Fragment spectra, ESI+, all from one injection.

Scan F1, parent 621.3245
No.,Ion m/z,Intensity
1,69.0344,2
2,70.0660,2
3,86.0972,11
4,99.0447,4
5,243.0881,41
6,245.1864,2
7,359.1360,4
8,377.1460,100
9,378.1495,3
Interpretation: Not annotated. Observed at 9.6 min.

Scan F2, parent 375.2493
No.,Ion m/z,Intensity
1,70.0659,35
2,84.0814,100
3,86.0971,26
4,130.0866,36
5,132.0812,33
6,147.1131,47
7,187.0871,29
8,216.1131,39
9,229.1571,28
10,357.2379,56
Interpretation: Fragment formulas: 187.0871 C11H11N2O+, 147.1131 C6H15N2O2+, 132.0812 C9H10N+, 130.0866 C6H12NO2+, 84.0814 C5H10N+, 70.0659 C4H8N+. C18H35N2O6+; most likely C18H34N2O6 as [M+H]+. No structure assigned. Observed at 9.6 min.

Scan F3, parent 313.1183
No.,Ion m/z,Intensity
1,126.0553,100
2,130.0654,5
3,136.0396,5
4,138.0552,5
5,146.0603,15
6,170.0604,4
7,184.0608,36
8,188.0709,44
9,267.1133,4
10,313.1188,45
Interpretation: Fragments: 188.0709 C11H10NO2+, 184.0608 C8H10NO4+, 126.0553 C6H8NO2+. C17H17N2O4+; most likely C17H16N2O4 as [M+H]+. No structure assigned. Observed at 9.7 min.
Candidates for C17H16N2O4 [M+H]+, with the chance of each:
50% Calipyridone C, Cc1cc(O)cc(=O)n1C(Cc1c[nH]c2ccccc12)C(=O)O
3% 2-(2,6-dihydroxyanilino)-3-(1H-indol-3-yl)propanoic acid, O=C(O)C(Cc1c[nH]c2ccccc12)Nc1c(O)cccc1O
47% none of these

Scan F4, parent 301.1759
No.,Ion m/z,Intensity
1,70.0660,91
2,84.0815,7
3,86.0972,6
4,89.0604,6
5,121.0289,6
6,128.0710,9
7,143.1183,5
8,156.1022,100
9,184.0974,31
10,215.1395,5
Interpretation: C14H25N2O5+; most likely C14H24N2O5 as [M+H]+. No structure assigned. Likely class: Carboxylic acids and derivatives. Observed at 9.7 min.
Candidates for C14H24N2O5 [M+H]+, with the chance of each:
13% CC(O)CC(=O)N1CCCC1C(=O)NC(C(=O)O)C(C)C (in silico)
87% none of these

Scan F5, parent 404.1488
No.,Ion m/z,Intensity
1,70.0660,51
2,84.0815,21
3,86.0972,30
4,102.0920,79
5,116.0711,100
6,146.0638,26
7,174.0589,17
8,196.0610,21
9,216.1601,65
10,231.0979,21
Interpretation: Fragment formulas: 216.1601 C11H22NO3+, 146.0638 C6H12NOS+, 116.0711 C5H10NO2+, 102.0920 C5H12NO+, 86.0972 C5H12N+, 70.0660 C4H8N+. C16H26N3O7S+; most likely C16H25N3O7S as [M+H]+. No structure assigned. Likely class: Carboxylic acids and derivatives. Observed at 9.7 min.
Candidates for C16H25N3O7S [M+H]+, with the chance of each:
22% CSCCC(NC(C)=O)C(=O)NC(CC(=O)O)C(=O)N1CCCC1C(=O)O (in silico)
78% none of these

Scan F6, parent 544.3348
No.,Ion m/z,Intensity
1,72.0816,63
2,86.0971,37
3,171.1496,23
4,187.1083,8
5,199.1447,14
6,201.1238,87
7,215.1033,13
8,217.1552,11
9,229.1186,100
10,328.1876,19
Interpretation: Peaks explained: 229.1186 C10H17N2O4+, 201.1238 C9H17N2O3+. C25H46N5O8+; most likely C25H45N5O8 as [M+H]+. No structure assigned. Observed at 9.7 min.

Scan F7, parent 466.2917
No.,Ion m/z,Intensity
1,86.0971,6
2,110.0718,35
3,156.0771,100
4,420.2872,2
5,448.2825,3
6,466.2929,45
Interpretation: C24H40N3O6+; most likely C24H39N3O6 as [M+H]+. No structure assigned. Likely class: Carboxylic acids and derivatives. Observed at 9.7 min.

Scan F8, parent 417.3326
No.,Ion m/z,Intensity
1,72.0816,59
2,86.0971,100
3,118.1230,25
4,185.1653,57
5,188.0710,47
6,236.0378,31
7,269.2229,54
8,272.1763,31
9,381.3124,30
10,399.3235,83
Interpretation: C22H45N2O5+; most likely C22H44N2O5 as [M+H]+. No structure assigned. Observed at 9.7 min.

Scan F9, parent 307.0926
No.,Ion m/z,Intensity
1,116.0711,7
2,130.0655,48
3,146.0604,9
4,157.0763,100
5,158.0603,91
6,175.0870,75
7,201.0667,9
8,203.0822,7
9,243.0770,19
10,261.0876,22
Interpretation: C14H15N2O6+; most likely C14H14N2O6 as [M+H]+. No structure assigned. Observed at 9.7 min.

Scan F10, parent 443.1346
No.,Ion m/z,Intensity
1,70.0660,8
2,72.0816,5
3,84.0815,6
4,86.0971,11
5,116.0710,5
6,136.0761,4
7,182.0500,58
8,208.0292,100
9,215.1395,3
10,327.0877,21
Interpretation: C16H23N6O7S+; most likely C16H22N6O7S as [M+H]+. No structure assigned. Likely class: Purine nucleosides. Observed at 9.7 min.
Candidates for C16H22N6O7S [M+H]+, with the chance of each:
22% CSc1nc(NC(=O)NC(C(=O)O)C(C)O)c2ncn(C3CC(O)C(CO)O3)c2n1 (in silico)
78% none of these

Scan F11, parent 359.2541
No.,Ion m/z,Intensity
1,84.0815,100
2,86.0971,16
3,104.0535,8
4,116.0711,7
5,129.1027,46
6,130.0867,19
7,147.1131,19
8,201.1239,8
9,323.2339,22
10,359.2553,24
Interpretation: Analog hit: 3-hydroxydecanoyl lysine | CCCCCCCC(O)CC(=O)NC(CCCCN)C(=O)O | [M+H]+ | delta +42.0106 | +C2H2O. (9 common, 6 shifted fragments) Formula C18H34N2O5, [M+H]+. Treat the relationship as a lead only. Observed at 9.7 min.

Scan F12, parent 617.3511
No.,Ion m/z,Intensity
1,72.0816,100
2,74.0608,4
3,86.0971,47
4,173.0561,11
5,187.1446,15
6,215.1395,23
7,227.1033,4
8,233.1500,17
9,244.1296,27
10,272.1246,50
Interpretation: Composition C27H49N6O10+; not identified further. Observed at 9.8 min.

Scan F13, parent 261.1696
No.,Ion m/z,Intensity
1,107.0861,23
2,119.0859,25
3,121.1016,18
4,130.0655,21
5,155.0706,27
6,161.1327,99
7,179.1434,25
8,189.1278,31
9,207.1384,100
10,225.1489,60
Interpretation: C13H25O5+; most likely C13H24O5 as [M+H]+. No structure assigned. Observed at 9.8 min.

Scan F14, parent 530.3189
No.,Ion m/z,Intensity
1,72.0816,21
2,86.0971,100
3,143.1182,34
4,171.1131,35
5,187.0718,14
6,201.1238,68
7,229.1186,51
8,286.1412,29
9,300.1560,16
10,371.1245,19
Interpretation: Main product ions: 229.1186 C10H17N2O4+, 201.1238 C9H17N2O3+, 86.0971 C5H12N+. C24H44N5O8+; most likely C24H43N5O8 as [M+H]+. No structure assigned. Likely class: Carboxylic acids and derivatives. Observed at 9.8 min.

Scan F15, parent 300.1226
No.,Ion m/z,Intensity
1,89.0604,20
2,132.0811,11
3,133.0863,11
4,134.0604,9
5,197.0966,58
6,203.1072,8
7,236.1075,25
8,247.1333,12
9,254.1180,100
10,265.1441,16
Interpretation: C17H18NO4+; most likely C17H17NO4 as [M+H]+. No structure assigned. Observed at 9.8 min.
Candidates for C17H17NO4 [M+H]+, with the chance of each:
11% N-(phenoxyacetyl)phenylalanine, O=C(COc1ccccc1)NC(Cc1ccccc1)C(=O)O
5% O=C(CNC(Cc1ccccc1)C(=O)O)c1ccc(O)cc1 (in silico)
3% O=C(O)C(Cc1ccccc1)N=CCc1cc(O)ccc1O
81% none of these

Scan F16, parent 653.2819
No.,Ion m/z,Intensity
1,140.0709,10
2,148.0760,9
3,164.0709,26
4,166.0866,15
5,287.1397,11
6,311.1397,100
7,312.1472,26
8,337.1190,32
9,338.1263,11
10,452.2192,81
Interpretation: Peaks explained: 452.2192 C31H28F2N+, 311.1397 C18H19N2O3+, 166.0866 C9H12NO2+, 164.0709 C9H10NO2+. Best formula C36H39F3N2O6 as [M+H]+; not identified further. Observed at 9.9 min.

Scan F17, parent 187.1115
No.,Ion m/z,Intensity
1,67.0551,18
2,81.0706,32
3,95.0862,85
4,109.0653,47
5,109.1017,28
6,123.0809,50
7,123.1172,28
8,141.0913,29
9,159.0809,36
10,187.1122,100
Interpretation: Best ion formula, uncertain: C13H15O+. Observed at 9.9 min.

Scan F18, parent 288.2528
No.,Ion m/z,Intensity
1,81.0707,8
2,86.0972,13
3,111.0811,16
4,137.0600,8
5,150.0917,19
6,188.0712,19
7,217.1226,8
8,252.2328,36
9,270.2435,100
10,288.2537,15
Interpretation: Peaks explained: 270.2435 C16H32NO2+, 252.2328 C16H30NO+, 111.0811 C7H11O+, 86.0972 C5H12N+, 81.0707 C6H9+. Best ion formula, uncertain: C16H34NO3+. Observed at 9.9 min.

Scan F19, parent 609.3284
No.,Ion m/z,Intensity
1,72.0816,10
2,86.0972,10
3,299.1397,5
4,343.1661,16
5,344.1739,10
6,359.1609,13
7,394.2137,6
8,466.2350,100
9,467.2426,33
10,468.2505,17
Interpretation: C33H45N4O7+; most likely C33H44N4O7 as [M+H]+. No structure assigned. Likely class: Tetrapyrroles and derivatives. Observed at 10.0 min.

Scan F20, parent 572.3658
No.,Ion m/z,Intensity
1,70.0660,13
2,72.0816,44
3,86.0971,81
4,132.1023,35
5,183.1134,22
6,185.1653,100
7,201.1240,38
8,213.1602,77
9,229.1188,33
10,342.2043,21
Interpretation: Fragment formulas: 213.1602 C11H21N2O2+, 185.1653 C10H21N2O+, 86.0971 C5H12N+, 72.0816 C4H10N+. C27H50N5O8+; most likely C27H49N5O8 as [M+H]+. No structure assigned. Likely class: Carboxylic acids and derivatives. Observed at 10.0 min.

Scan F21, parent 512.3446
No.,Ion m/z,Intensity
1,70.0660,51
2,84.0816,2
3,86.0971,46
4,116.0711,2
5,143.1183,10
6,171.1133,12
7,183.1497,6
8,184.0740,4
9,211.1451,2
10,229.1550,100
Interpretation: Composition C25H46N5O6+; not identified further. Observed at 10.0 min.

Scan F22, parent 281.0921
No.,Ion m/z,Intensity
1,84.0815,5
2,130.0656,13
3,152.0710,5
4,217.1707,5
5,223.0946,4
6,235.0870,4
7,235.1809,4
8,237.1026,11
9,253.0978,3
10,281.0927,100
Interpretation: Formula C16H12N2O3 ([M+H]+), rings plus double bonds: 12. No structure assigned. Observed at 10.0 min.

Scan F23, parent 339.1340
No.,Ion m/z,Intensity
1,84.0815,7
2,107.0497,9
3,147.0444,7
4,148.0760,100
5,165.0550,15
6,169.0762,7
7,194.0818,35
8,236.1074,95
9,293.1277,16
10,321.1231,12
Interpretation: C19H19N2O4+; most likely C19H18N2O4 as [M+H]+. No structure assigned. Likely class: Carboxylic acids and derivatives. Observed at 10.0 min.
Candidates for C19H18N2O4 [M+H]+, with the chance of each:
11% O=C(CNC(Cc1ccc(O)cc1)C(=O)O)c1c[nH]c2ccccc12 (in silico)
89% none of these

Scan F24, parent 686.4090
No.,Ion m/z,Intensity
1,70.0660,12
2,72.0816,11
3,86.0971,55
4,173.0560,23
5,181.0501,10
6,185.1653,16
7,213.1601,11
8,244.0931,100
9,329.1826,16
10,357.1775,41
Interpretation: C31H56N7O10+; most likely C31H55N7O10 as [M+H]+. No structure assigned. Observed at 10.0 min.

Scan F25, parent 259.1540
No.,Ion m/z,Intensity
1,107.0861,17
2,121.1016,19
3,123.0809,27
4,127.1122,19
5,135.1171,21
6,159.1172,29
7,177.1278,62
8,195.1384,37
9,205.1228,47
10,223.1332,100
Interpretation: Main product ions: 223.1332 C13H19O3+, 205.1228 C13H17O2+, 195.1384 C12H19O2+, 177.1278 C12H17O+. C13H23O5+; most likely C13H22O5 as [M+H]+. No structure assigned. Observed at 10.0 min.

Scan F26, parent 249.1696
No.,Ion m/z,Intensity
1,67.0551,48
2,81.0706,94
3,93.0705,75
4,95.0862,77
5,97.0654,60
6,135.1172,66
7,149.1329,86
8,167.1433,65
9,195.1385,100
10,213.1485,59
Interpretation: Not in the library, but it fragments like Dodecanedioic acid (O=C(O)CCCCCCCCCCC(=O)O) offset by +18.0106 = +H2O. (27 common, 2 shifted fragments) That gives C12H25O5+. The formula is firmer than the structure. Observed at 10.1 min.

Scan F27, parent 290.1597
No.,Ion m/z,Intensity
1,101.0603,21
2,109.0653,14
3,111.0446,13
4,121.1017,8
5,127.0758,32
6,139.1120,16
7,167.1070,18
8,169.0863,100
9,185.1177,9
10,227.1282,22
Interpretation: Composition C13H24NO6+; not identified further. Observed at 10.1 min.

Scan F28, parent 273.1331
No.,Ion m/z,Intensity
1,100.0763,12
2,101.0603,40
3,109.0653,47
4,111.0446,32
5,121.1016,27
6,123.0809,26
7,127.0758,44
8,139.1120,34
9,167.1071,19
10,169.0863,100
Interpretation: C13H21O6+; most likely C13H20O6 as [M+H]+. No structure assigned. Observed at 10.1 min.

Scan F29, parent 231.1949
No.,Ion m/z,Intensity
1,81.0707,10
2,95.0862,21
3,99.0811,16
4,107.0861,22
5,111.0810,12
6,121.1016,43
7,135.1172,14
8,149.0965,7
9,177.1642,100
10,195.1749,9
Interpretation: Peaks explained: 177.1642 C13H21+, 121.1016 C9H13+, 107.0861 C8H11+. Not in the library, but it fragments like 12-Hydroxy lauric acid (O=C(O)CCCCCCCCCCCO) offset by +14.0157 = +CH2. (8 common, 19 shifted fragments) Ion C13H27O3+, neutral C13H26O3. The link is tentative. Observed at 10.2 min.

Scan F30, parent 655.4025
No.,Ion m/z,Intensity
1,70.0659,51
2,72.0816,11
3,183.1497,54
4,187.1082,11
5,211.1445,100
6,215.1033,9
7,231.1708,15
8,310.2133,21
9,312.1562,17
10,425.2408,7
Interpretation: C31H55N6O9+; most likely C31H54N6O9 as [M+H]+. No structure assigned. Observed at 10.3 min.

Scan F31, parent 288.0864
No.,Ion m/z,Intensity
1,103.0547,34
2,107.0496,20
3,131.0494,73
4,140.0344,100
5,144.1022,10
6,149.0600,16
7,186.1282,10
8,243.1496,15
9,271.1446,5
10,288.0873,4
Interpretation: C15H14NO5+; most likely C15H13NO5 as [M+H]+. No structure assigned. Observed at 10.3 min.
Candidates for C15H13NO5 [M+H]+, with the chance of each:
17% O=C(OC(Cc1ccccc1)C(=O)O)c1cccnc1O (in silico)
10% O=C(O)c1ccc(=O)n(C(Cc2ccccc2)C(=O)O)c1
73% none of these

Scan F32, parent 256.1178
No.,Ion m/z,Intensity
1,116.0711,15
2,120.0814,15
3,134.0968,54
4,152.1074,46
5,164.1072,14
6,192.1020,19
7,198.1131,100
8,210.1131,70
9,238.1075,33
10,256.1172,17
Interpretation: C12H18NO5+; most likely C12H17NO5 as [M+H]+. No structure assigned. Observed at 10.3 min.

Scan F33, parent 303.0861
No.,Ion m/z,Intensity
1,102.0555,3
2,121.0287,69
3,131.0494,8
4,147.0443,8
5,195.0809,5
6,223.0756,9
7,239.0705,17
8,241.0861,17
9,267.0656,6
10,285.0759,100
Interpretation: C16H15O6+; most likely C16H14O6 as [M+H]+. No structure assigned. Observed at 10.4 min.

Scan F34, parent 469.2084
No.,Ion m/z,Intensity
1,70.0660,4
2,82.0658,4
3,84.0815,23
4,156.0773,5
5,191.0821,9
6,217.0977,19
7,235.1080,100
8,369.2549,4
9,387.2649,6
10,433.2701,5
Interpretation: Composition C24H29N4O6+; not identified further. Observed at 10.5 min.

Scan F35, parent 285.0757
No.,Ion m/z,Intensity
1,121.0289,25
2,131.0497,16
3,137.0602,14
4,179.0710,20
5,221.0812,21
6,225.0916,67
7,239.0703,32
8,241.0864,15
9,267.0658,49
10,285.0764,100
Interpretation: Composition C16H13O5+; not identified further. Observed at 10.5 min.

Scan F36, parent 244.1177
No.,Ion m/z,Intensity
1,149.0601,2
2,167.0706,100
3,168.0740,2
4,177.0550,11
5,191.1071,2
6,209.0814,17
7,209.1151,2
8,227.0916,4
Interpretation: Peaks explained: 209.0814 C11H13O4+, 177.0550 C10H9O3+, 167.0706 C9H11O3+. C11H18NO5+; most likely C11H14O5 as [M+NH4]+. No structure assigned. Observed at 10.6 min.
Candidates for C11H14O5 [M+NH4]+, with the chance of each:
10% 3-(3-methylfuran-2,5-diyl)-dipropionic acid, Cc1cc(CCC(=O)O)oc1CCC(=O)O
90% none of these

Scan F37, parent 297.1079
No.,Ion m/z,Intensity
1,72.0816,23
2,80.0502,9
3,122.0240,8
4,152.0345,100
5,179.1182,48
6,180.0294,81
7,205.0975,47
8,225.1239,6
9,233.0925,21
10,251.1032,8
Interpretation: C13H17N2O6+; most likely C13H16N2O6 as [M+H]+. No structure assigned. Likely class: Carboxylic acids and derivatives. Observed at 10.6 min.

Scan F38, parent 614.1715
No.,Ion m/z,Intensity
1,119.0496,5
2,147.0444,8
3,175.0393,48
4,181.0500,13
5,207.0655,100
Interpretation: Assigned ions: 207.0655 C11H11O4+, 181.0500 C9H9O4+, 175.0393 C10H7O3+, 147.0444 C9H7O2+. C26H32NO16+; most likely C26H28O16 as [M+NH4]+. No structure assigned. Likely class: Organooxygen compounds. Observed at 10.6 min.

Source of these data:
Species: Mus musculus
Mass spectrometer: Q-Exactive
Study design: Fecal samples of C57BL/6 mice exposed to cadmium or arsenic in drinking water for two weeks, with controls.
Sample: material: feces; method: nanoLC Q-Exactive positive DDA; time: 2 weeks exposure; medium: drinking water; strain: C57BL/6
Study: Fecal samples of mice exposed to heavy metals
